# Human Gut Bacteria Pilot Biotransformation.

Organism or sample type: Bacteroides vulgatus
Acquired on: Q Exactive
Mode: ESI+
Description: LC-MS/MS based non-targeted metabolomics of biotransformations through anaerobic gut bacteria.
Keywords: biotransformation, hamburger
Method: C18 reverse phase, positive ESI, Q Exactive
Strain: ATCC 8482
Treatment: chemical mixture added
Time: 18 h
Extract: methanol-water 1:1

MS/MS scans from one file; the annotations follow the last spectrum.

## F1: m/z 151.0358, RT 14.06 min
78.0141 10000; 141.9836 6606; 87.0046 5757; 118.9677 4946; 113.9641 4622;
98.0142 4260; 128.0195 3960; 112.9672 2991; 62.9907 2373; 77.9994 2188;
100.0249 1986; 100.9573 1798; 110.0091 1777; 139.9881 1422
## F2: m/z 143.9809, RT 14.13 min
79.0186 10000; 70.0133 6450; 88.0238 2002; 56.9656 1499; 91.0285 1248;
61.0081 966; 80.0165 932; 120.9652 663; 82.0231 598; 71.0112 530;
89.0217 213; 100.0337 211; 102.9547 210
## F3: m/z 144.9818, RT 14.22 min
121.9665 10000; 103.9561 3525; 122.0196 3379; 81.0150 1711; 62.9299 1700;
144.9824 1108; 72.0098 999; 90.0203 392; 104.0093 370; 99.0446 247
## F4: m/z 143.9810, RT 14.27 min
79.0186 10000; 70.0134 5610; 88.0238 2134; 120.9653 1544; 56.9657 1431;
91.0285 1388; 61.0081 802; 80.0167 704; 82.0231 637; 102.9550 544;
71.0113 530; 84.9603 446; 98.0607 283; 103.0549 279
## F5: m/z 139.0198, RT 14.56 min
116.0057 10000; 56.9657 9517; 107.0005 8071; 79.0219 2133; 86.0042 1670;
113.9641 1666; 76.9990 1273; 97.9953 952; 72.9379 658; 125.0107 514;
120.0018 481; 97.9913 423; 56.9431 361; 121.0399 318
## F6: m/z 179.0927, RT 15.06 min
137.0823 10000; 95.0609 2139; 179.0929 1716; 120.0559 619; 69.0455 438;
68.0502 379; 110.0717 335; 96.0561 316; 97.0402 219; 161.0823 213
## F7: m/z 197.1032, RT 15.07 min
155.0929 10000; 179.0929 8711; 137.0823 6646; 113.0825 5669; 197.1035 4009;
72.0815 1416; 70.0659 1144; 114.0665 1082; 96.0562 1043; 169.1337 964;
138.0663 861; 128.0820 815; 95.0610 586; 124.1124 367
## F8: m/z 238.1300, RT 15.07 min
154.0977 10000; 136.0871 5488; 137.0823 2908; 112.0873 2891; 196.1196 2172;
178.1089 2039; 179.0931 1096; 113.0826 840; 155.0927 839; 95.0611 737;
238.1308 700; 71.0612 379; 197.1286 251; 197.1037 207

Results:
F1 (151.0358): No confident match or formula.
F2 (143.9809): Unknown.
F3 (144.9818): Not annotated.
F4 (143.9810): No confident match or formula.
F5 (139.0198): No annotation.
F6 (179.0927): The ion is C8H11N4O+. Estimated probability 1.00.
Peaks:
179.0929 precursor
137.0823 C6H9N4+ (loss of C2H2O)
120.0559 C6H6N3+ (loss of C2H5NO)
95.0609 C5H7N2+ (loss of C3H4N2O)
69.0455 C3H5N2+
F7 (197.1032): Likely formula C8H12N4O2 ([M+H]+, ion C8H13N4O2+).
Peaks:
197.1035 precursor
179.0929 C8H11N4O+ (loss of H2O)
155.0929 C6H11N4O+ (loss of C2H2O)
138.0663 C6H8N3O+ (loss of C2H5NO)
137.0823 C6H9N4+ (loss of C2H4O2)
128.0820 C5H10N3O+ (loss of C3H3NO)
114.0665 C4H8N3O+ (loss of C4H5NO)
113.0825 C4H9N4+ (loss of C4H4O2)
96.0562 C4H6N3+
95.0610 C5H7N2+
72.0815 C4H10N+
70.0659 C4H8N+
F8 (238.1300): The ion is C10H16N5O2+. Another ion of the same compound would help confirm this.
Peaks:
238.1308 precursor
196.1196 C8H14N5O+ (loss of C2H2O)
179.0931 C8H11N4O+ (loss of C2H5NO)
178.1089 C8H12N5+ (loss of C2H4O2)
155.0927 C6H11N4O+ (loss of C4H5NO)
154.0977 C7H12N3O+ (loss of C3H4N2O)
137.0823 C6H9N4+
136.0871 C7H10N3+
113.0826 C4H9N4+
112.0873 C5H10N3+
95.0611 C5H7N2+
